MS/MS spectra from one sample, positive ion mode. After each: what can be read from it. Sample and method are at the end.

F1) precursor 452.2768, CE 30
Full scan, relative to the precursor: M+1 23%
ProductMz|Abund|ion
311.258|100|C19H35O3+ (C2H8NO4P lost)
306.234|8|
280.265|15|
210.074|18|
174.855|9|
107.967|11|
62.060|19|C2H8NO+
Call: Fragments are those of a lysophosphatidylethanolamine. Mass fits LPE 16:1, C21H42NO7P, as [M+H]+. Observed at 1062 s.

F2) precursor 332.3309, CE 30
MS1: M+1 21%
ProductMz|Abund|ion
332.331|100|precursor
240.269|14|C16H34N+ (C7H8 lost)
209.992|3|
107.967|4|
91.055|28|C7H7+
58.065|12|C3H8N+
54.059|1|
Call: [M]+ of C23H42N: Benzyl-dimethyl-tetradecylammonium, CCCCCCCCCCCCCC[N+](C)(C)Cc1ccccc1, or an isomer much like it. Class: Benzene and substituted derivatives. Observed at 1062 s.
Possible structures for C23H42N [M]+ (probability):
- Benzyl-dimethyl-tetradecylammonium, CCCCCCCCCCCCCC[N+](C)(C)Cc1ccccc1, p=95%
- none of these, p=5%

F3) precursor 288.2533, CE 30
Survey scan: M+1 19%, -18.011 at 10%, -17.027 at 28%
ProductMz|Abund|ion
288.254|100|precursor
270.242|13|C16H32NO2+ (H2O lost)
230.248|17|C14H32NO+ (C2H2O2 lost)
212.238|11|C14H30N+ (C2H4O3 lost)
106.086|6|C4H12NO2+ (C12H22O lost)
102.055|7|C4H8NO2+ (C12H26O lost)
Call: Ion formula C16H34NO3+; adduct and structure open. Observed at 1064 s.

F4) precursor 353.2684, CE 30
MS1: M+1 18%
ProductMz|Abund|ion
353.270|100|precursor
290.916|19|
279.233|21|
251.237|66|C17H31O+ (C4H6O3 lost)
183.138|89|C11H19O2+ (C10H18O2 lost)
169.159|32|C11H21O+ (C10H16O3 lost)
167.018|20|
141.127|22|C9H17O+
109.102|21|C8H13+
95.086|37|C7H11+
81.070|42|C6H9+
69.070|27|C5H9+
67.054|21|C5H7+
57.070|29|C4H9+
Call: Ion formula probably C21H37O4+. Observed at 1065 s.

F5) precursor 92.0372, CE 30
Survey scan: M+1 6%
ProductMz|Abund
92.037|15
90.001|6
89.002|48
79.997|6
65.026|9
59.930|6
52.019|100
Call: Not annotated. Observed at 1069 s.

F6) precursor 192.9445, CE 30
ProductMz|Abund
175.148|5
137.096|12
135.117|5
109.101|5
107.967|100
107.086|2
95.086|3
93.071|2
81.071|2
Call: No confident match or formula. Observed at 1070 s.

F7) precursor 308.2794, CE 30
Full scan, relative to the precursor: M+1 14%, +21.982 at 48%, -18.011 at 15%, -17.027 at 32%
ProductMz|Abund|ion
291.253|82|C16H35O4+ (NH3 lost)
151.097|100|C6H15O4+ (C10H23N lost)
133.086|33|
107.070|9|C4H11O3+
89.060|85|
85.102|31|C6H13+
71.085|34|C5H11+
57.070|22|C4H9+
Call: Ion C16H38NO4+, likely [M+NH4]+ of C16H34O4; structure open. Observed at 1070 s.
Possible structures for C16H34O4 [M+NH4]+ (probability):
- 2-[2-(2-decoxyethoxy)ethoxy]ethanol, CCCCCCCCCCOCCOCCOCCO, p=49%
- 2-[2-[2-(8-methylnonoxy)ethoxy]ethoxy]ethanol, CC(C)CCCCCCCOCCOCCOCCO, p=14%
- 2-[2-[2-(3-methylnonoxy)ethoxy]ethoxy]ethanol, CCCCCCC(C)CCOCCOCCOCCO, p=6%
- 2-[2-[2-(7-methylnonoxy)ethoxy]ethoxy]ethanol, CCC(C)CCCCCCOCCOCCOCCO, p=4%
- none of these, p=27%

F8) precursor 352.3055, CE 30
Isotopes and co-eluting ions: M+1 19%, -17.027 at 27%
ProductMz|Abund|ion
335.279|100|C18H39O5+ (NH3 lost)
195.123|41|C8H19O5+ (C10H23N lost)
133.086|24|
107.966|12|
89.060|61|
85.101|13|C6H13+
71.086|13|C5H11+
57.070|19|C4H9+
56.005|8|
51.924|9|
Call: Ion C18H42NO5+, likely [M+NH4]+ of C18H38O5; structure open. Class: Organooxygen compounds. Observed at 1071 s.
Possible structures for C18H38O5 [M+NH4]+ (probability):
- 2-[2-[2-(2-decoxyethoxy)ethoxy]ethoxy]ethanol, CCCCCCCCCCOCCOCCOCCOCCO, p=37%
- 2-[2-[2-[2-(8-methylnonoxy)ethoxy]ethoxy]ethoxy]ethanol, CC(C)CCCCCCCOCCOCCOCCOCCO, p=5%
- none of these, p=58%

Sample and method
Acquired on: Thermo Q Exactive Orbitrap
Run type: pooled QC
This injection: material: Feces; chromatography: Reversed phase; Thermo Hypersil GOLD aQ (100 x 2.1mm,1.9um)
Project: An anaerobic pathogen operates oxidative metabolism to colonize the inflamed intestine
